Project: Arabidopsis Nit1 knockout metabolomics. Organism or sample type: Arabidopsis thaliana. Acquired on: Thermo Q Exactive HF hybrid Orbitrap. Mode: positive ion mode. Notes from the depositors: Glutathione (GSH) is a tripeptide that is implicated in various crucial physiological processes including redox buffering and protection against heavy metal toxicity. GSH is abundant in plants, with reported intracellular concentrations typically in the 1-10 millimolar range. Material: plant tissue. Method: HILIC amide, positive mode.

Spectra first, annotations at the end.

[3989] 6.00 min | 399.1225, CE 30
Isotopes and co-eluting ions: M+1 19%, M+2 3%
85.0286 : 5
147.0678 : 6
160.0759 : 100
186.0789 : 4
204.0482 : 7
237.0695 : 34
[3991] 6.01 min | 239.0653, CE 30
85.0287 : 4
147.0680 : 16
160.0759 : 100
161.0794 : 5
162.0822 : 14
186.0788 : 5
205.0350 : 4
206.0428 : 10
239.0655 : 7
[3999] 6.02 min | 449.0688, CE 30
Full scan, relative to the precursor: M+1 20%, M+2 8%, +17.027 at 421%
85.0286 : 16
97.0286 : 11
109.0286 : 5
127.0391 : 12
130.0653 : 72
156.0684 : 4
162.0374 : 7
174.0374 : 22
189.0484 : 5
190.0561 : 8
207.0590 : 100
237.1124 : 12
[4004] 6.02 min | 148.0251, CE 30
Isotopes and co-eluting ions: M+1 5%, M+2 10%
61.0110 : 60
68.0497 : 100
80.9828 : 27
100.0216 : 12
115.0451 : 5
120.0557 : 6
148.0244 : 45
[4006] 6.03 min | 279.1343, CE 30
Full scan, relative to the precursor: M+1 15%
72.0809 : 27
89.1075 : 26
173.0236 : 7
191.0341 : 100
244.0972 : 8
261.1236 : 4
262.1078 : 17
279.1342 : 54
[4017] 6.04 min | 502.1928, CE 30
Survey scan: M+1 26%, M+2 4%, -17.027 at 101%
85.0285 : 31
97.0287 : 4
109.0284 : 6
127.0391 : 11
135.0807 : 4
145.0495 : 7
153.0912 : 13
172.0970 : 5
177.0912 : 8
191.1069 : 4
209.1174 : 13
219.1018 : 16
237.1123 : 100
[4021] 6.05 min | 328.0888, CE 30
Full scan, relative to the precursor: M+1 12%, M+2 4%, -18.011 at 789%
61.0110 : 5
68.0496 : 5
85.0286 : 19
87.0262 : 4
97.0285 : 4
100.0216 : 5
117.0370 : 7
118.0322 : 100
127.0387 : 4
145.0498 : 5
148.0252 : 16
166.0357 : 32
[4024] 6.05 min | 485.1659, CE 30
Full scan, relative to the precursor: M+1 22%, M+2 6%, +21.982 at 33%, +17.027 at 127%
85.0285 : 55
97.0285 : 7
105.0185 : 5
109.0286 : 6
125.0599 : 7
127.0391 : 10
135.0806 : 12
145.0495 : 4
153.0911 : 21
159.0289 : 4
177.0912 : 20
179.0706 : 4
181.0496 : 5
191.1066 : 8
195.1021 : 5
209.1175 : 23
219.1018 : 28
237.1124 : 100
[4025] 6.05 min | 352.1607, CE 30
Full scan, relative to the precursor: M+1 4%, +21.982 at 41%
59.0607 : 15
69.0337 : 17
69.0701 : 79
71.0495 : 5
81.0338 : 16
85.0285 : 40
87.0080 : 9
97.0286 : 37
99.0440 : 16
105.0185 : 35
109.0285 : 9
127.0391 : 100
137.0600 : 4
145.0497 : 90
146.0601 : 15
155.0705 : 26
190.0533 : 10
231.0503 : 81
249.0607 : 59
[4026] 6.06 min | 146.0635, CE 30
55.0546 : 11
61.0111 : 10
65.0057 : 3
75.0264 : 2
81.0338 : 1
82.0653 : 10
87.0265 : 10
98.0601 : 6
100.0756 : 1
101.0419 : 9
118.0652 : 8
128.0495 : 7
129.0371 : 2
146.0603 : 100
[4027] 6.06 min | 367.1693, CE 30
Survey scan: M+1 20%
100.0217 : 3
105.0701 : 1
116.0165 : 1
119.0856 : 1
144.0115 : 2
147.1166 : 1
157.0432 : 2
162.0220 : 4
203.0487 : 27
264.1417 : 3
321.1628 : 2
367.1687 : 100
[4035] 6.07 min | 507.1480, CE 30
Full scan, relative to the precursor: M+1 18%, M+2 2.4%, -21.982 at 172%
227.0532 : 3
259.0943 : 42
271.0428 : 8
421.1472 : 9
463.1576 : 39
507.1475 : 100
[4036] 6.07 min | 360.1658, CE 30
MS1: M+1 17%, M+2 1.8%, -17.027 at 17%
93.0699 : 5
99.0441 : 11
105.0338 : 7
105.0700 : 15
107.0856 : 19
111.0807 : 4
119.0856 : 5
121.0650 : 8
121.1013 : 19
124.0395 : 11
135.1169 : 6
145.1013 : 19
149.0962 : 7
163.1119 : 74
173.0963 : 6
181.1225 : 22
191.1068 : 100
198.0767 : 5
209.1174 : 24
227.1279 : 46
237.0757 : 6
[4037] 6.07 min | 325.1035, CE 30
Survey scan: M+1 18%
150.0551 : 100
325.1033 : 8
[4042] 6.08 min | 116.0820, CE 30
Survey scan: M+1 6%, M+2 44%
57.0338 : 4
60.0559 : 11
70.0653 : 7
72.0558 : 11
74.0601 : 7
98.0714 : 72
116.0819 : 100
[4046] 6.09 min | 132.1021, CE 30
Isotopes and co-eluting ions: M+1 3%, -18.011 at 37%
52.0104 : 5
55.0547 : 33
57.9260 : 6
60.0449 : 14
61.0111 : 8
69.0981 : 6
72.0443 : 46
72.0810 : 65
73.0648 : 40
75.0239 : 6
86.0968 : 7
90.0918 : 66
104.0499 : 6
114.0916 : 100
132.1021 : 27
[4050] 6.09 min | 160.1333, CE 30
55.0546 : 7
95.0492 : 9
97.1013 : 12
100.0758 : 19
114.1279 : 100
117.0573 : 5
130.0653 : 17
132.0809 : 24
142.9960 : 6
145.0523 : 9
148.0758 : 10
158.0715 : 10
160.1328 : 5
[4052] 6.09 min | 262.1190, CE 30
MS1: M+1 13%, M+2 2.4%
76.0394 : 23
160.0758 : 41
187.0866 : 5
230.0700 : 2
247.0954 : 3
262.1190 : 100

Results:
3989 (399.1225): C17H23N2O7S+; most likely C17H22N2O7S as [M+H]+. No structure assigned.
Ranked candidates for C17H22N2O7S [M+H]+: COc1cccc2[nH]cc(CC(=NO)SC3OC(CO)C(O)C(O)C3O)c12 0.49 | other 0.51
Peak assignments: 85.0286 = C4H5O2+ | 160.0759 = C10H10NO+ | 204.0482 = C11H10NOS+ | 237.0695 = C11H13N2O2S+
3991 (239.0653): Unknown.
3999 (449.0688): C16H20N2O9S2, seen as [M+H]+. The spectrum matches Indolylmethyl glucosinolate, O=S(=O)(O)ON=C(Cc1c[nH]c2ccccc12)SC1OC(CO)C(O)C(O)C1O (MSI level 2). (Organooxygen compounds).
Peak assignments: 85.0286 = C4H5O2+ | 97.0286 = C5H5O2+ | 127.0391 = C6H7O3+ | 130.0653 = C9H8N+ indolylmethyl (quinolinium) | 162.0374 = C9H8NS+ | 174.0374 = C10H8NS+ | 189.0484 = C10H9N2S+ | 207.0590 = C10H11N2OS+
4004 (148.0251): Ion formula C5H10NS2+; adduct and structure open.
Peak assignments: 61.0110 = C2H5S+ | 68.0497 = C4H6N+ | 80.9828 = CH5S2+ | 100.0216 = C4H6NS+ | 148.0244 = precursor
4006 (279.1343): C14H19N2O4+; most likely C14H18N2O4 as [M+H]+. No structure assigned. Class: Cinnamic acids and derivatives.
Ranked candidates for C14H18N2O4 [M+H]+: NCCCCNC(=O)C=Cc1ccc(O)c(C(=O)O)c1 (in silico) 0.12 | other 0.88
Peak assignments: 72.0809 = C4H10N+ | 89.1075 = C4H13N2+ | 191.0341 = C10H7O4+ | 244.0972 = C14H14NO3+ | 261.1236 = C14H17N2O3+ | 262.1078 = C14H16NO4+ | 279.1342 = precursor
4017 (502.1928): C22H32NO12+; most likely C22H28O12 as [M+NH4]+. No structure assigned.
Peak assignments: 85.0285 = C4H5O2+ | 97.0287 = C5H5O2+ | 109.0284 = C6H5O2+ | 127.0391 = C6H7O3+ | 135.0807 = C9H11O+ | 145.0495 = C6H9O4+ | 153.0912 = C9H13O2+ | 172.0970 = C8H14NO3+ | 177.0912 = C11H13O2+ | 191.1069 = C12H15O2+ | 209.1174 = C12H17O3+ | 219.1018 = C13H15O3+ | 237.1123 = C13H17O4+
4021 (328.0888): C11H22NO6S2+; most likely C11H21NO6S2 as [M+H]+. No structure assigned. Class: Organooxygen compounds.
Ranked candidates for C11H21NO6S2 [M+H]+: CSCCCC(=NO)SC1OC(CO)C(O)C(O)C1O 0.49 | other 0.51
Peak assignments: 61.0110 = C2H5S+ | 68.0496 = C4H6N+ | 85.0286 = C4H5O2+ | 87.0262 = C4H7S+ | 97.0285 = C5H5O2+ | 100.0216 = C4H6NS+ | 117.0370 = C5H9OS+ | 118.0322 = C4H8NOS+ | 127.0387 = C6H7O3+ | 145.0498 = C6H9O4+ | 148.0252 = C5H10NS2+ | 166.0357 = C5H12NOS2+
4024 (485.1659): C22H29O12+; most likely C22H28O12 as [M+H]+. No structure assigned.
Peak assignments: 85.0285 = C4H5O2+ | 97.0285 = C5H5O2+ | 105.0185 = C3H5O4+ | 109.0286 = C6H5O2+ | 125.0599 = C7H9O2+ | 127.0391 = C6H7O3+ | 135.0806 = C9H11O+ | 145.0495 = C6H9O4+ | 153.0911 = C9H13O2+ | 159.0289 = C6H7O5+ | 177.0912 = C11H13O2+ | 179.0706 = C10H11O3+ | 181.0496 = C9H9O4+ | 191.1066 = C12H15O2+ | 195.1021 = C11H15O3+ | 209.1175 = C12H17O3+ | 219.1018 = C13H15O3+ | 237.1124 = C13H17O4+
4025 (352.1607): C14H26NO9+; most likely C14H22O9 as [M+NH4]+. No structure assigned.
Ranked candidates for C14H22O9 [M+NH4]+: CC(C)=CCOC1OC(COC(=O)CC(=O)O)C(O)C(O)C1O (in silico) 0.10 | C=CC(C)(C)OC1OC(COC(=O)CC(=O)O)C(O)C(O)C1O (in silico) 0.04 | other 0.86
Peak assignments: 69.0337 = C4H5O+ | 69.0701 = C5H9+ | 71.0495 = C4H7O+ | 81.0338 = C5H5O+ | 85.0285 = C4H5O2+ | 87.0080 = C3H3O3+ | 97.0286 = C5H5O2+ | 99.0440 = C5H7O2+ | 105.0185 = C3H5O4+ | 109.0285 = C6H5O2+ | 127.0391 = C6H7O3+ | 137.0600 = C8H9O2+ | 145.0497 = C6H9O4+ | 155.0705 = C8H11O3+ | 249.0607 = C9H13O8+
4026 (146.0635): No annotation.
4027 (367.1693): Ion formula C18H27N2O4S+; adduct and structure open. Class: Carboxylic acids and derivatives.
Peak assignments: 100.0217 = C4H6NS+ | 105.0701 = C8H9+ | 116.0165 = C4H6NOS+ | 119.0856 = C9H11+ | 144.0115 = C5H6NO2S+ | 147.1166 = C11H15+ | 157.0432 = C6H9N2OS+ | 162.0220 = C5H8NO3S+ | 203.0487 = C7H11N2O3S+ | 264.1417 = C15H22NOS+ | 321.1628 = C17H25N2O2S+ | 367.1687 = precursor
4035 (507.1480): C22H28NaO12+; most likely C22H28O12 as [M+Na]+. No structure assigned.
Peak assignments: 227.0532 = C8H12NaO6+ | 259.0943 = C13H16NaO4+ | 271.0428 = C9H12NaO8+ | 421.1472 = C19H26NaO9+ | 463.1576 = C21H28NaO10+ | 507.1475 = precursor
4036 (360.1658): Ion formula C16H26NO8+; adduct and structure open.
Peak assignments: 93.0699 = C7H9+ | 99.0441 = C5H7O2+ | 105.0338 = C7H5O+ | 105.0700 = C8H9+ | 107.0856 = C8H11+ | 111.0807 = C7H11O+ | 119.0856 = C9H11+ | 121.0650 = C8H9O+ | 121.1013 = C9H13+ | 135.1169 = C10H15+ | 145.1013 = C11H13+ | 149.0962 = C10H13O+ | 163.1119 = C11H15O+ | 173.0963 = C12H13O+ | 181.1225 = C11H17O2+ | 191.1068 = C12H15O2+ | 198.0767 = C9H12NO4+ | 209.1174 = C12H17O3+ | 227.1279 = C12H19O4+
4037 (325.1035): Ion formula C14H17N2O7+; adduct and structure open.
Peak assignments: 150.0551 = C8H8NO2+ | 325.1033 = precursor
4042 (116.0820): Level 3: related to the [M+H]+ ion of 3-Guanidinopropionic acid, N=C(N)NCCC(=O)O, with -O (-15.9949 Da). So [M+H]+ of C4H9N3O. Treat the relationship as a lead only.
Peak assignments: 57.0338 = C3H5O+ | 74.0601 = C3H8NO+ | 98.0714 = C4H8N3+ | 116.0819 = precursor
4046 (132.1021): C6H14NO2+; most likely C6H13NO2 as [M+H]+. No structure assigned. Class: Carboxylic acids and derivatives.
Ranked candidates for C6H13NO2 [M+H]+: N-(4-hydroxybutyl)acetamide, CC(=O)NCCCCO 0.48 | other 0.52
Peak assignments: 55.0547 = C4H7+ | 60.0449 = C2H6NO+ | 72.0443 = C3H6NO+ | 72.0810 = C4H10N+ | 73.0648 = C4H9O+ | 86.0968 = C5H12N+ | 90.0918 = C4H12NO+ | 114.0916 = C6H12NO+ | 132.1021 = precursor
4050 (160.1333): Ion formula C8H18NO2+; adduct and structure open. Class: Carboxylic acids and derivatives.
Peak assignments: 55.0546 = C4H7+ | 97.1013 = C7H13+ | 100.0758 = C5H10NO+ | 114.1279 = C7H16N+ | 160.1328 = precursor
4052 (262.1190): C13H16N3O3+; most likely C13H15N3O3 as [M+H]+. No structure assigned.
Peak assignments: 76.0394 = C2H6NO2+ | 160.0758 = C10H10NO+ | 187.0866 = C11H11N2O+ | 262.1190 = precursor
